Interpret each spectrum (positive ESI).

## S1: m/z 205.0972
picco 115.0536 int. 21 = C9H7+
picco 117.0618 int. 10
picco 118.0647 int. 88 = C8H8N+ (*c1c[nH]c2ccccc12)
picco 130.0652 int. 21 = C9H8N+ indolylmethyl (quinolinium)
picco 132.0799 int. 23 = C9H10N+ (*Cc1c[nH]c2ccccc12)
picco 142.0649 int. 26 = C10H8N+
picco 143.0728 int. 51 = C10H9N+•
picco 144.0798 int. 49 = C10H10N+
picco 146.0600 int. 100 = C9H8NO+
picco 155.0605 int. 6
picco 159.0923 int. 15 = C10H11N2+ tryptophan immonium
picco 170.0597 int. 15 = C11H8NO+
picco 178.0507 int. 6
picco 188.0705 int. 19 = C11H10NO2+
What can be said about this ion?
Level 2: Tryptophan | C11H12N2O2 | [M+H]+ | NC(Cc1c[nH]c2ccccc12)C(=O)O. Belongs to Indoles and derivatives. tR 1.0 min.

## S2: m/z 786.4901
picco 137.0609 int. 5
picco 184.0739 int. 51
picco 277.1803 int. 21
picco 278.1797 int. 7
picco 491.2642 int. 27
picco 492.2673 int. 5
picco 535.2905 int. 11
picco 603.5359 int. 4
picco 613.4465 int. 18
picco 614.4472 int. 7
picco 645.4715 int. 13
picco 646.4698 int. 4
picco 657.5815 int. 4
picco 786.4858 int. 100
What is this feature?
Unassigned. tR 8.7 min.

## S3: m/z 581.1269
picco 147.0442 int. 100 = C9H7O2+
picco 148.0469 int. 12
picco 253.0332 int. 9
picco 257.0323 int. 7
picco 331.0796 int. 13
picco 365.0544 int. 10
picco 373.0898 int. 85 = C17H18NaO8+
picco 374.0940 int. 15
picco 391.0995 int. 10 = C17H20NaO9+
picco 417.0801 int. 82
picco 418.0841 int. 16
picco 435.0889 int. 7 = C18H20NaO11+
picco 537.1360 int. 13 = C26H26NaO11+
picco 581.1260 int. 70 = C27H26NaO13+ (precursor)
Best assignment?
C27H26NaO13+; most likely C27H26O13 as [M+Na]+. No structure assigned. Estimated probability 0.98. tR 4.7 min.
Structure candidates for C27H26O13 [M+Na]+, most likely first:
O=C(O)CC(=O)OCC1OC(OC(=O)C=Cc2ccc(O)cc2)C(O)C(OC(=O)C=Cc2ccc(O)cc2)C1O (in silico), p=9%
O=C(O)CC(=O)OCC1OC(OC(=O)C=Cc2ccc(O)cc2)C(OC(=O)C=Cc2ccc(O)cc2)C(O)C1O (in silico), p=6%
O=C(O)CC(=O)OCC1OC(OC(=O)C=Cc2ccc(O)cc2)C(O)C(O)C1OC(=O)C=Cc1ccc(O)cc1 (in silico), p=3%
not listed, p=82%

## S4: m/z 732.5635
picco 262.2531 int. 26 = C18H32N+
picco 263.2400 int. 7
picco 272.2583 int. 10 = C16H34NO2+
picco 280.2637 int. 35 = C18H34NO+
picco 281.2649 int. 8
picco 298.2749 int. 19 = C18H36NO2+
picco 316.2855 int. 5 = C18H38NO3+
picco 534.4879 int. 20 = C34H64NO3+
picco 535.4915 int. 7
picco 552.4988 int. 100 = C34H66NO4+
picco 553.5015 int. 38
picco 554.5042 int. 6
picco 570.5098 int. 49 = C34H68NO5+
picco 571.5134 int. 18
What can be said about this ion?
C40H78NO10+; most likely C40H77NO10 as [M+H]+. No structure assigned. Likely class: Sphingolipids. Estimated probability 0.99. tR 9.7 min.

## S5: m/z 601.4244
picco 119.0856 int. 17 = C9H11+
picco 121.1013 int. 14 = C9H13+
picco 133.1012 int. 20 = C10H13+
picco 145.1007 int. 28 = C11H13+
picco 157.1014 int. 22 = C12H13+
picco 159.1169 int. 22 = C12H15+
picco 160.0882 int. 16 = C11H12O+•
picco 165.0914 int. 53 = C10H13O2+
picco 171.1176 int. 17 = C13H15+
picco 181.1229 int. 18 = C11H17O2+
picco 203.1426 int. 30 = C14H19O+
picco 221.1539 int. 100 = C14H21O2+
picco 222.1567 int. 15
picco 299.2005 int. 15 = C20H27O2+
Which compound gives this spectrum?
Composition C40H57O4+; not identified further. Likely class: Prenol lipids. Estimated probability 1.00. tR 9.4 min.

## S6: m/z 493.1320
picco 130.0495 int. 7
picco 165.0708 int. 5 = C13H9+
picco 185.0384 int. 12
picco 219.0163 int. 5
picco 267.0861 int. 9 = C13H15O6+
picco 269.0583 int. 6
picco 311.0707 int. 6
picco 329.0847 int. 100 = C12H18NaO9+
picco 330.0872 int. 15
picco 333.0615 int. 17 = C16H13O8+
picco 347.1021 int. 13
picco 349.0876 int. 7 = C15H18NaO8+
picco 431.1351 int. 8
picco 493.1319 int. 70 = C21H26NaO12+ (precursor)
What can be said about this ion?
C21H26NaO12+; most likely C21H26O12 as [M+Na]+. No structure assigned. Estimated probability 0.93. tR 4.0 min.
Structure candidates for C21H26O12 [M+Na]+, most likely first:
CC(O)(CC(=O)O)CC(=O)OCC1OC(OC(=O)C=Cc2ccc(O)cc2)C(O)C(O)C1O (in silico), p=7%
CC(O)(CC(=O)O)CC(=O)OCC1OC(Oc2ccc(C=CC(=O)O)cc2)C(O)C(O)C1O (in silico), p=4%
not listed, p=89%

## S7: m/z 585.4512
picco 119.0854 int. 13 = C9H11+
picco 121.1012 int. 19 = C9H13+
picco 133.1008 int. 18 = C10H13+
picco 135.1166 int. 19 = C10H15+
picco 145.1012 int. 15 = C11H13+
picco 147.1166 int. 14 = C11H15+
picco 159.1168 int. 11 = C12H15+
picco 173.1324 int. 13 = C13H17+
picco 175.1480 int. 11 = C13H19+
picco 261.2219 int. 12 = C18H29O+
picco 307.2269 int. 24 = C19H31O3+
picco 335.2584 int. 24 = C21H35O3+
picco 567.4411 int. 19 = C37H59O4+
picco 585.4517 int. 100 = C37H61O5+ (precursor)
What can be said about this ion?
Composition C37H61O5+; not identified further. Likely class: Glycerolipids. Estimated probability 1.00. tR 9.2 min.

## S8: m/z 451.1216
picco 161.0243 int. 4 = C9H5O3+
picco 203.0672 int. 13 = C10H12NaO3+
picco 219.0153 int. 5
picco 227.0532 int. 10 = C8H12NaO6+
picco 243.0510 int. 4 = C10H11O7+
picco 271.0441 int. 12 = C11H11O8+
picco 317.0659 int. 5 = C16H13O7+
picco 365.1211 int. 32 = C16H22NaO8+
picco 366.0901 int. 13
picco 367.0981 int. 4 = C15H20NaO9+
picco 399.1006 int. 4
picco 407.1317 int. 76 = C18H24NaO9+
picco 408.1361 int. 18
picco 451.1222 int. 100 = C19H24NaO11+ (precursor)
Identity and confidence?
C19H24NaO11+; most likely C19H24O11 as [M+Na]+. No structure assigned. Likely class: Organooxygen compounds. Estimated probability 0.94. tR 4.2 min.

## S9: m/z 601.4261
picco 133.1011 int. 11 = C10H13+
picco 145.1015 int. 16 = C11H13+
picco 147.0805 int. 10 = C10H11O+
picco 151.0747 int. 10 = C9H11O2+
picco 159.1172 int. 11 = C12H15+
picco 165.0910 int. 50 = C10H13O2+
picco 181.1220 int. 9 = C11H17O2+
picco 203.1438 int. 21 = C14H19O+
picco 221.1539 int. 100 = C14H21O2+
picco 222.1571 int. 15
picco 287.2005 int. 10 = C19H27O2+
picco 340.2414 int. 13 = C23H32O2+•
picco 440.2929 int. 10
picco 601.4243 int. 12 = C40H57O4+ (precursor)
Which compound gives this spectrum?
Composition C40H57O4+; not identified further. Likely class: Prenol lipids. Estimated probability 1.00. tR 9.1 min.

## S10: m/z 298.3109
picco 102.0921 int. 8 = C5H12NO+
picco 107.0838 int. 3
picco 116.1074 int. 7 = C6H14NO+
picco 238.2504 int. 3
picco 256.2626 int. 11 = C16H34NO+
picco 296.2991 int. 3
picco 298.3107 int. 100 = C19H40NO+ (precursor)
What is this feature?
C19H40NO+; most likely C19H39NO as [M+H]+. No structure assigned. Estimated probability 0.95. tR 9.3 min.

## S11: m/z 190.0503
picco 89.0395 int. 5 = C7H5+
picco 116.0482 int. 26
picco 134.0592 int. 3 = C8H8NO+
picco 144.0437 int. 26 = C9H6NO+
picco 162.0547 int. 100 = C9H8NO2+
picco 163.0591 int. 7
picco 169.0174 int. 4
What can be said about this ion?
C10H7NO3, seen as [M+H]+. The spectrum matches Kynurenic acid, O=C(O)c1cc(=O)c2ccccc2[nH]1 (MSI level 2). Belongs to Organoheterocyclic compounds > Quinolines and derivatives. tR 1.4 min.

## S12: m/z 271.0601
picco 145.0279 int. 2 = C9H5O2+
picco 153.0189 int. 12 = C7H5O4+
picco 163.0348 int. 2
picco 271.0605 int. 100 = C15H11O5+ (precursor)
What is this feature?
Composition C15H11O5+; not identified further. Estimated probability 1.00. tR 4.0 min.

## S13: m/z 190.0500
picco 89.0405 int. 5
picco 116.0489 int. 25 = C8H6N+
picco 134.0575 int. 4
picco 144.0447 int. 20 = C9H6NO+
picco 162.0548 int. 100 = C9H8NO2+
picco 163.0558 int. 10
Best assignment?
[M+H]+ of Kynurenic acid (C10H7NO3); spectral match. O=C(O)c1cc(=O)c2ccccc2[nH]1. Belongs to Quinolines and derivatives. tR 1.4 min.

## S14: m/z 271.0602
picco 145.0256 int. 4
picco 153.0188 int. 15 = C7H5O4+
picco 154.0232 int. 2
picco 182.9981 int. 2
picco 271.0608 int. 100 = C15H11O5+ (precursor)
Identity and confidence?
Composition C15H11O5+; not identified further. Estimated probability 1.00. tR 3.9 min.

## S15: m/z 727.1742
picco 127.0378 int. 3
picco 159.0294 int. 3
picco 231.0490 int. 3
picco 317.0204 int. 4
picco 317.0659 int. 100 = C16H13O7+
picco 318.0674 int. 14
picco 417.1602 int. 3
picco 479.1221 int. 14 = C15H27O17+
picco 480.1235 int. 3
What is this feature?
C31H35O20+; most likely C31H34O20 as [M+H]+. No structure assigned. Likely class: Flavonoids. Estimated probability 0.98. tR 3.6 min.
Structure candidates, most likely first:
COc1cc(-c2oc3cc(OC4OC(CO)C(O)C(O)C4O)cc(O)c3c(=O)c2OC2OC(COC(=O)CC(=O)O)C(O)C(O)C2O)ccc1O as [M+H]+ (in silico), p=9%
COc1cc(-c2[o+]c3cc(O)cc(OC4OC(COC(=O)CC(=O)O)C(O)C(O)C4O)c3cc2OC2OC(CO)C(O)C(O)C2O)cc(O)c1O as [M]+, p=4%
not listed, p=87%

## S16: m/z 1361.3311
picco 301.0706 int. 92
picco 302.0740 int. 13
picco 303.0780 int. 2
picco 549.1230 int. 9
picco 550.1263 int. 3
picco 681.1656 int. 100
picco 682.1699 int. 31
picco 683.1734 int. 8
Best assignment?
Unknown. tR 4.4 min.

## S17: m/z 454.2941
picco 95.0840 int. 6
picco 155.0098 int. 8 = C3H8O5P+
picco 282.2791 int. 14 = C18H36NO+
picco 283.2859 int. 7
picco 313.2754 int. 100
picco 314.2751 int. 28
picco 393.2444 int. 4
picco 452.3583 int. 4
Best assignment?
lysophosphatidylethanolamine; LPE 16:0; C21H44NO7P; [M+H]+. The spectrum gives chain length, not branching or attachment site. tR 7.0 min.

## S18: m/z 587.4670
picco 119.0862 int. 24 = C9H11+
picco 121.1010 int. 19 = C9H13+
picco 133.1012 int. 23 = C10H13+
picco 135.1165 int. 20 = C10H15+
picco 145.1013 int. 26 = C11H13+
picco 147.1165 int. 21 = C11H15+
picco 157.1014 int. 19 = C12H13+
picco 159.1174 int. 21 = C12H15+
picco 175.1483 int. 19 = C13H19+
picco 261.2209 int. 22 = C18H29O+
picco 309.2422 int. 27 = C19H33O3+
picco 335.2576 int. 34 = C21H35O3+
picco 569.4555 int. 27 = C37H61O4+
picco 587.4667 int. 100 = C37H63O5+ (precursor)
Which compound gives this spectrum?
Composition C37H63O5+; not identified further. Likely class: Glycerolipids. Estimated probability 0.98. tR 9.5 min.

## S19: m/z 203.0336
picco 91.0546 int. 15
picco 103.0545 int. 2
picco 119.0494 int. 11 = C8H7O+
picco 131.0489 int. 21 = C9H7O+
picco 147.0441 int. 100 = C9H7O2+
picco 148.0468 int. 6
picco 159.0441 int. 12 = C10H7O2+
picco 175.0397 int. 4
picco 203.0343 int. 49 = C11H7O4+ (precursor)
Annotation?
Composition C11H7O4+; not identified further. Likely class: Coumarins and derivatives. Estimated probability 1.00. tR 6.6 min.

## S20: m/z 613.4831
picco 109.1015 int. 8 = C8H13+
picco 121.1012 int. 8 = C9H13+
picco 135.1168 int. 10 = C10H15+
picco 147.1169 int. 8 = C11H15+
picco 161.1324 int. 8 = C12H17+
picco 173.1325 int. 9 = C13H17+
picco 259.2066 int. 11 = C18H27O+
picco 261.2217 int. 19 = C18H29O+
picco 333.2425 int. 7 = C21H33O3+
picco 335.2586 int. 40 = C21H35O3+
picco 336.2623 int. 11
picco 337.2740 int. 12 = C21H37O3+
picco 595.4719 int. 14 = C39H63O4+
picco 613.4827 int. 100 = C39H65O5+ (precursor)
Identity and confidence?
Composition C39H65O5+; not identified further. Likely class: Glycerolipids. Estimated probability 1.00. tR 9.6 min.

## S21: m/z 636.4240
picco 152.1426 int. 19 = C10H18N+
picco 180.1384 int. 7 = C11H18NO+
picco 183.0420 int. 24 = C5H12O5P+
picco 198.1514 int. 6
picco 201.0536 int. 9 = C12H9O3+
picco 254.1759 int. 77 = C14H24NO3+
picco 255.1785 int. 6
picco 272.1859 int. 100 = C14H26NO4+
picco 273.1913 int. 18
picco 313.2740 int. 48 = C19H37O3+
picco 314.2766 int. 14
picco 421.2733 int. 6 = C21H42O6P+
picco 510.4163 int. 86 = C30H56NO5+
picco 511.4176 int. 38
What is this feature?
C32H63NO9P+; most likely C32H62NO9P as [M+H]+. No structure assigned. Likely class: Glycerophospholipids. Estimated probability 0.97. tR 9.4 min.

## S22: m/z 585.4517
picco 109.1010 int. 14 = C8H13+
picco 119.0854 int. 13 = C9H11+
picco 121.1010 int. 19 = C9H13+
picco 133.1010 int. 20 = C10H13+
picco 135.1169 int. 19 = C10H15+
picco 145.1015 int. 16 = C11H13+
picco 147.1167 int. 17 = C11H15+
picco 149.1322 int. 12 = C11H17+
picco 159.1174 int. 13 = C12H15+
picco 261.2217 int. 13 = C18H29O+
picco 307.2275 int. 24 = C19H31O3+
picco 335.2579 int. 25 = C21H35O3+
picco 567.4410 int. 17 = C37H59O4+
picco 585.4518 int. 100 = C37H61O5+ (precursor)
What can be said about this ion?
Composition C37H61O5+; not identified further. Likely class: Glycerolipids. Estimated probability 1.00. tR 9.2 min.

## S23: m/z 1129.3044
picco 271.0603 int. 100 = C15H11O5+
picco 272.0636 int. 15
picco 273.0657 int. 2
picco 433.1135 int. 6 = C21H21O10+
picco 565.1553 int. 29
picco 566.1592 int. 8
Best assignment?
Composition C52H57O28+; not identified further. Estimated probability 0.99. tR 4.0 min.
Structure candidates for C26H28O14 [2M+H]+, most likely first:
Apiin, O=c1cc(-c2ccc(O)cc2)oc2cc(OC3OC(CO)C(O)C(O)C3OC3OCC(O)(CO)C3O)cc(O)c12, p=17%
not listed, p=83%

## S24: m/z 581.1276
picco 147.0442 int. 83 = C9H7O2+
picco 187.0369 int. 16 = C9H8NaO3+
picco 253.0331 int. 9
picco 257.0356 int. 8
picco 331.0809 int. 23 = C17H15O7+
picco 373.0905 int. 90
picco 374.0919 int. 20
picco 391.0956 int. 12
picco 417.0782 int. 61 = C18H18NaO10+
picco 418.0879 int. 17
picco 495.1296 int. 9 = C26H23O10+
picco 537.1357 int. 26 = C26H26NaO11+
picco 538.1361 int. 8
picco 581.1248 int. 100 = C27H26NaO13+ (precursor)
Best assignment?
C27H26NaO13+; most likely C27H26O13 as [M+Na]+. No structure assigned. Estimated probability 0.99. tR 4.7 min.
Structure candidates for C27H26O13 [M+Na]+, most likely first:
O=C(O)CC(=O)OCC1OC(OC(=O)C=Cc2ccc(O)cc2)C(O)C(OC(=O)C=Cc2ccc(O)cc2)C1O (in silico), p=9%
O=C(O)CC(=O)OCC1OC(OC(=O)C=Cc2ccc(O)cc2)C(OC(=O)C=Cc2ccc(O)cc2)C(O)C1O (in silico), p=6%
O=C(O)CC(=O)OCC1OC(OC(=O)C=Cc2ccc(O)cc2)C(O)C(O)C1OC(=O)C=Cc1ccc(O)cc1 (in silico), p=3%
not listed, p=82%

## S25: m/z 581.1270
picco 119.0486 int. 7 = C8H7O+
picco 147.0441 int. 100 = C9H7O2+
picco 148.0475 int. 13
picco 257.0347 int. 9
picco 331.0789 int. 10 = C15H16NaO7+
picco 335.0435 int. 6
picco 365.0556 int. 13
picco 373.0901 int. 52
picco 374.0937 int. 13
picco 383.0666 int. 7
picco 417.0794 int. 57 = C18H18NaO10+
picco 418.0841 int. 12
picco 537.1382 int. 9 = C26H26NaO11+
picco 581.1271 int. 48 = C27H26NaO13+ (precursor)
Which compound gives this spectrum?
C27H26NaO13+; most likely C27H26O13 as [M+Na]+. No structure assigned. Estimated probability 0.98. tR 4.8 min.
Structure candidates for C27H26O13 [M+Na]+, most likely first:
O=C(O)CC(=O)OCC1OC(OC(=O)C=Cc2ccc(O)cc2)C(O)C(OC(=O)C=Cc2ccc(O)cc2)C1O (in silico), p=9%
O=C(O)CC(=O)OCC1OC(OC(=O)C=Cc2ccc(O)cc2)C(OC(=O)C=Cc2ccc(O)cc2)C(O)C1O (in silico), p=6%
O=C(O)CC(=O)OCC1OC(OC(=O)C=Cc2ccc(O)cc2)C(O)C(O)C1OC(=O)C=Cc1ccc(O)cc1 (in silico), p=3%
not listed, p=82%

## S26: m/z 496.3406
picco 86.0973 int. 4 = C5H12N+
picco 104.1071 int. 20 = C5H14NO+
picco 125.0002 int. 9 = C2H6O4P+
picco 184.0735 int. 100 = C5H15NO4P+
picco 185.0754 int. 6
picco 313.2723 int. 5 = C19H37O3+
picco 478.3272 int. 3
picco 496.3412 int. 14 = C24H51NO7P+ (precursor)
Which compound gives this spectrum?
Lipid: LPC 16:0 (C24H50NO7P, [M+H]+). tR 7.1 min.

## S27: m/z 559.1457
picco 109.0283 int. 3
picco 119.0482 int. 3
picco 127.0387 int. 4
picco 147.0439 int. 100 = C9H7O2+
picco 148.0474 int. 11
picco 165.0537 int. 7 = C9H9O3+
picco 291.0861 int. 3
picco 395.0968 int. 17 = C18H19O10+
picco 396.1015 int. 3
What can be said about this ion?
C27H27O13+; most likely C27H26O13 as [M+H]+. No structure assigned. Estimated probability 0.93. tR 4.9 min.
Structure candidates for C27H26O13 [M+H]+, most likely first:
O=C(O)CC(=O)OCC1OC(OC(=O)C=Cc2ccc(O)cc2)C(O)C(OC(=O)C=Cc2ccc(O)cc2)C1O (in silico), p=17%
O=C(O)CC(=O)OCC1OC(OC(=O)C=Cc2ccc(O)cc2)C(OC(=O)C=Cc2ccc(O)cc2)C(O)C1O (in silico), p=3%
not listed, p=80%

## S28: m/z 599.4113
picco 119.0863 int. 19 = C9H11+
picco 121.1010 int. 23 = C9H13+
picco 133.1018 int. 16 = C10H13+
picco 145.1010 int. 18 = C11H13+
picco 151.0746 int. 17 = C9H11O2+
picco 157.1011 int. 18 = C12H13+
picco 165.0909 int. 37 = C10H13O2+
picco 167.1070 int. 21 = C10H15O2+
picco 197.1322 int. 17 = C15H17+
picco 221.1545 int. 34 = C14H21O2+
picco 233.1542 int. 31 = C15H21O2+
picco 507.3454 int. 71 = C33H47O4+
picco 508.3522 int. 23 = C33H48O4+•
picco 599.4103 int. 100 = C40H55O4+ (precursor)
Annotation?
Composition C40H55O4+; not identified further. Likely class: Prenol lipids. Estimated probability 0.99. tR 6.9 min.

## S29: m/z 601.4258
picco 119.0856 int. 52 = C9H11+
picco 121.1013 int. 71 = C9H13+
picco 133.1013 int. 64 = C10H13+
picco 145.1014 int. 82 = C11H13+
picco 157.1013 int. 68 = C12H13+
picco 159.1169 int. 65 = C12H15+
picco 165.0910 int. 60 = C10H13O2+
picco 167.1066 int. 82 = C10H15O2+
picco 171.1163 int. 50 = C13H15+
picco 173.1326 int. 48 = C13H17+
picco 197.1331 int. 52 = C15H17+
picco 209.1326 int. 50 = C16H17+
picco 221.1535 int. 100 = C14H21O2+
picco 233.1538 int. 68 = C15H21O2+
Annotation?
Composition C40H57O4+; not identified further. Likely class: Prenol lipids. Estimated probability 1.00. tR 8.4 min.

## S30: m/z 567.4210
picco 119.0863 int. 19 = C9H11+
picco 121.1008 int. 23 = C9H13+
picco 133.1012 int. 26 = C10H13+
picco 145.1026 int. 33
picco 147.1174 int. 18 = C11H15+
picco 157.1017 int. 20 = C12H13+
picco 159.1166 int. 17 = C12H15+
picco 165.0913 int. 53 = C10H13O2+
picco 171.1165 int. 16 = C13H15+
picco 183.1168 int. 15 = C14H15+
picco 185.1337 int. 15
picco 203.1436 int. 24 = C14H19O+
picco 221.1536 int. 100 = C14H21O2+
picco 567.4212 int. 34 = C40H55O2+ (precursor)
What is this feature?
Composition C40H55O2+; not identified further. Likely class: Prenol lipids. Estimated probability 0.93. tR 9.4 min.
Structure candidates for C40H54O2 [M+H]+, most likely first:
CC(C=CC=C(C)C=CC1=C(C)CC(O)CC1(C)C)=CC=CC=C(C)C=CC=C(C)C=CC1C(C)=CC(=O)CC1(C)C, p=13%
not listed, p=87%

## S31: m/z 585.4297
picco 119.0853 int. 38 = C9H11+
picco 121.1010 int. 29 = C9H13+
picco 133.1008 int. 37 = C10H13+
picco 145.1011 int. 65 = C11H13+
picco 157.1009 int. 43 = C12H13+
picco 159.1168 int. 34 = C12H15+
picco 165.0912 int. 48 = C10H13O2+
picco 171.1174 int. 29 = C13H15+
picco 185.1326 int. 28 = C14H17+
picco 221.1536 int. 74 = C14H21O2+
picco 352.2395 int. 55 = C24H32O2+•
picco 491.3533 int. 38 = C33H47O3+
picco 504.3602 int. 100 = C34H48O3+•
picco 505.3651 int. 36
Best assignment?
Ion formula probably C40H57O3+. Estimated probability 0.55. tR 9.4 min.
Structure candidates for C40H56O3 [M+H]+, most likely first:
Antheraxanthin, CC(C=CC=C(C)C=CC1=C(C)CC(O)CC1(C)C)=CC=CC=C(C)C=CC=C(C)C=CC12OC1(C)CC(O)CC2(C)C, p=14%
capsanthin, CC(C=CC=C(C)C=CC(=O)C1(C)CC(O)CC1(C)C)=CC=CC=C(C)C=CC=C(C)C=CC1=C(C)CC(O)CC1(C)C, p=8%
Flavoxanthin, CC(C=CC=C(C)C=CC1C(C)=CC(O)CC1(C)C)=CC=CC=C(C)C=CC=C(C)C1C=C2C(C)(C)CC(O)CC2(C)O1, p=4%
not listed, p=74%

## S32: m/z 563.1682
picco 203.0342 int. 5 = C11H7O4+
picco 224.0086 int. 33
picco 225.0149 int. 14 = C11H6NaO4+
picco 226.0210 int. 3
picco 240.0207 int. 3
picco 242.0187 int. 9
picco 249.0224 int. 15
picco 271.0609 int. 7 = C15H11O5+
picco 293.0787 int. 100 = C16H14NaO4+
picco 294.0833 int. 22
picco 311.0898 int. 33
picco 312.0918 int. 6
picco 332.0279 int. 8
picco 473.1976 int. 3
Annotation?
Composition C32H28NaO8+; not identified further. Likely class: Coumarins and derivatives. Estimated probability 0.99. tR 6.7 min.

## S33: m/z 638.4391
picco 149.1324 int. 7 = C11H17+
picco 167.1439 int. 7 = C11H19O+
picco 228.1951 int. 4 = C13H26NO2+
picco 239.2373 int. 9 = C16H31O+
picco 241.1796 int. 10 = C14H25O3+
picco 313.2744 int. 5 = C19H37O3+
picco 497.4203 int. 100 = C30H57O5+
picco 498.4238 int. 38
picco 499.4265 int. 5
picco 547.3427 int. 5
picco 563.3495 int. 7
picco 581.3611 int. 17
picco 582.3651 int. 5
picco 621.3892 int. 11
Best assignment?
Composition C32H65NO9P+; not identified further. Likely class: Glycerophospholipids. Estimated probability 1.00. tR 8.1 min.

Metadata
Source given for the study: food metagenome
Acquired on: maXis
Preparation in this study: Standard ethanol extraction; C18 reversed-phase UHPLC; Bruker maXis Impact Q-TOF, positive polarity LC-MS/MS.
Study design: Untargeted metabolomics survey of many fruits, vegetables and herbs as part of the Global FoodOmics project. Each food item is extracted with ethanol and profiled by LC-MS/MS, with solvent blanks between samples.
Extract: ethanol
Material: curly parsley
Method: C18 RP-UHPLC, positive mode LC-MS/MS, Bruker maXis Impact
Dataset: GFOP - Food - Plate2 fruit vegetable
Keywords: Global FoodOmics, GFOP, Food, fruit, vegetable, microbiome
